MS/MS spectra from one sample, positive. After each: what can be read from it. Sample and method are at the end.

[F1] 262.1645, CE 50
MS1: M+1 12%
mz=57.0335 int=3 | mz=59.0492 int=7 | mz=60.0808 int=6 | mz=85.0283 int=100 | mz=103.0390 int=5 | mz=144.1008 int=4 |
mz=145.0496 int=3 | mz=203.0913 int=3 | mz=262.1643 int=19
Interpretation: CAR 5:0;O, C12H23NO5, [M+H]+; acylcarnitine by its class-specific fragments. Retention 4.9 min.
Peak assignments: 262.1643 C12H24NO5+ (precursor); 103.0390 C4H7O3+; 85.0283 C4H5O2+; 60.0808 C3H10N+; 59.0492 C3H7O+

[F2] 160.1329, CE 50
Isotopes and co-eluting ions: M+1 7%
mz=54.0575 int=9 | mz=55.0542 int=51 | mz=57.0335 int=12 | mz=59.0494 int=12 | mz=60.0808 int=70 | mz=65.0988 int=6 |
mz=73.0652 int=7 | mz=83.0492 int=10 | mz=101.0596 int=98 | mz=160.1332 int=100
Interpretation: The ion is C8H18NO2+. Retention 4.9 min.
Peak assignments: 160.1332 C8H18NO2+ (precursor); 101.0596 C5H9O2+ (loss of C3H9N); 83.0492 C5H7O+ (loss of C3H11NO); 73.0652 C4H9O+ (loss of C4H9NO); 60.0808 C3H10N+; 59.0494 C3H7O+; 57.0335 C3H5O+; 55.0542 C4H7+

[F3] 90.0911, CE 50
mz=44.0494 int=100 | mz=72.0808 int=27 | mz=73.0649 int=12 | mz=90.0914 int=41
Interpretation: Ion C4H12NO+, likely [M+H]+ of C4H11NO; structure open. Retention 4.9 min.
Possible structures for C4H11NO [M+H]+ (probability): Dimethylethanolamine, CN(C)CCO 23%; 2-ethoxyethanamine, CCOCCN 17%; 3-aminobutan-1-ol, CC(N)CCO 5%; 2-(ethylamino)ethanol, CCNCCO 3%; 3-(methylamino)propan-1-ol, CNCCCO 3%; not listed 49%
Peak assignments: 90.0914 C4H12NO+ (precursor); 73.0649 C4H9O+ (loss of NH3); 72.0808 C4H10N+ (loss of H2O); 44.0494 C2H6N+ (loss of C2H6O)

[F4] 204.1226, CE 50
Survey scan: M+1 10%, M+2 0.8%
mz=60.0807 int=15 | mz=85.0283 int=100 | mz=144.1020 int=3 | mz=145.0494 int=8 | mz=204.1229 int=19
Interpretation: The ion is C9H18NO4+. Likely class: Carboxylic acids and derivatives. Retention 4.9 min.
Peak assignments: 204.1229 C9H18NO4+ (precursor); 145.0494 C6H9O4+ (loss of C3H9N); 85.0283 C4H5O2+; 60.0807 C3H10N+

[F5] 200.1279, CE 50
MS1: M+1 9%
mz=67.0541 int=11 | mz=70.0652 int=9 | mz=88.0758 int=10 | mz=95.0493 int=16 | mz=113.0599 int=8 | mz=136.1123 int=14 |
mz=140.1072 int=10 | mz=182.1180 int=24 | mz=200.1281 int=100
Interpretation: Ion C10H18NO3+, likely [M+H]+ of C10H17NO3; structure open. Retention 4.9 min.
Peak assignments: 200.1281 C10H18NO3+ (precursor); 182.1180 C10H16NO2+ (loss of H2O); 140.1072 C8H14NO+ (loss of C2H4O2); 136.1123 C9H14N+ (loss of CH2O2 + H2O); 113.0599 C6H9O2+ (loss of C4H9NO); 95.0493 C6H7O+; 88.0758 C4H10NO+; 70.0652 C4H8N+; 67.0541 C5H7+

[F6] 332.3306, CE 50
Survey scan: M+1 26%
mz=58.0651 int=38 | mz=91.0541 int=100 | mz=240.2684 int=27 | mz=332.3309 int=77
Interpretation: The ion is C23H42N+. Likely class: Benzene and substituted derivatives. Retention 4.9 min.
Peak assignments: 332.3309 C23H42N+ (precursor); 240.2684 C16H34N+ (loss of C7H8); 91.0541 C7H7+; 58.0651 C3H8N+

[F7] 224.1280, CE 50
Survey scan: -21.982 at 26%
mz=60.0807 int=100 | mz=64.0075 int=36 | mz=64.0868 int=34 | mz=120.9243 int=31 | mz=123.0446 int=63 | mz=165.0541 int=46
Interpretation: The ion is C12H18NO3+. Retention 4.9 min.
Peak assignments: 165.0541 C9H9O3+ (loss of C3H9N); 123.0446 C7H7O2+; 60.0807 C3H10N+

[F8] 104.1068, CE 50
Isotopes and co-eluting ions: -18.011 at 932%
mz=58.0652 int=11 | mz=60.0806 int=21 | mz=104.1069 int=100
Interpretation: Choline, C[N+](C)(C)CCO; C5H14NO, [M]+. No standard was run. Retention 4.9 min.
Possible structures for C5H14NO [M]+ (probability): Choline, C[N+](C)(C)CCO 93%; not listed 7%
Peak assignments: 104.1069 C5H14NO+ (precursor); 60.0806 C3H10N+ protonated trimethylamine; 58.0652 C3H8N+ dimethyliminium

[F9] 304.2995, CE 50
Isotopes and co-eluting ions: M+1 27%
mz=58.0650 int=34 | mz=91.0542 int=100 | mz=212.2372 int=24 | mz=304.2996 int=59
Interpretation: Benzododecinium, CCCCCCCCCCCC[N+](C)(C)Cc1ccccc1 or a close isomer (C21H38N, [M]+). Retention 4.9 min.
Possible structures for C21H38N [M]+ (probability): Benzododecinium, CCCCCCCCCCCC[N+](C)(C)Cc1ccccc1 97%; not listed 3%
Peak assignments: 304.2996 C21H38N+ (precursor); 212.2372 C14H30N+ (loss of C7H8); 91.0542 C7H7+; 58.0650 C3H8N+

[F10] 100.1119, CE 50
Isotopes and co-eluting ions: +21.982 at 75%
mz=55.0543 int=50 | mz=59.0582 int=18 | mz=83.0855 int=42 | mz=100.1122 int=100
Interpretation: The ion is C6H14N+. Likely class: Organonitrogen compounds. Retention 4.9 min.
Peak assignments: 100.1122 C6H14N+ (precursor); 83.0855 C6H11+ (loss of NH3); 55.0543 C4H7+ (loss of C2H7N)

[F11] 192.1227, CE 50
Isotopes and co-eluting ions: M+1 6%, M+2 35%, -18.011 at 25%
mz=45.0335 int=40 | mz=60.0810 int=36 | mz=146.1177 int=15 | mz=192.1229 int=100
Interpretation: The ion is C8H18NO4+. Retention 4.9 min.
Peak assignments: 192.1229 C8H18NO4+ (precursor); 146.1177 C7H16NO2+ (loss of CH2O2); 60.0810 C3H10N+; 45.0335 C2H5O+

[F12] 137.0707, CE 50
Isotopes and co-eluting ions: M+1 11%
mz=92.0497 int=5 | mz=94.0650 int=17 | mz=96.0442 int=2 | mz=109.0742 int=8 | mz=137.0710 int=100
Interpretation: The ion is C7H9N2O+. Retention 4.9 min.
Peak assignments: 137.0710 C7H9N2O+ (precursor); 96.0442 C5H6NO+ (loss of C2H3N); 94.0650 C6H8N+ (loss of HNCO); 92.0497 C6H6N+ (loss of CH3NO)

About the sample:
Source: Homo sapiens (uninfected)
MS platform: Thermo Orbitrap Exploris 240
Material: red blood cells
Time: 8 h
Dose: 41 µM
Health: uninfected
Run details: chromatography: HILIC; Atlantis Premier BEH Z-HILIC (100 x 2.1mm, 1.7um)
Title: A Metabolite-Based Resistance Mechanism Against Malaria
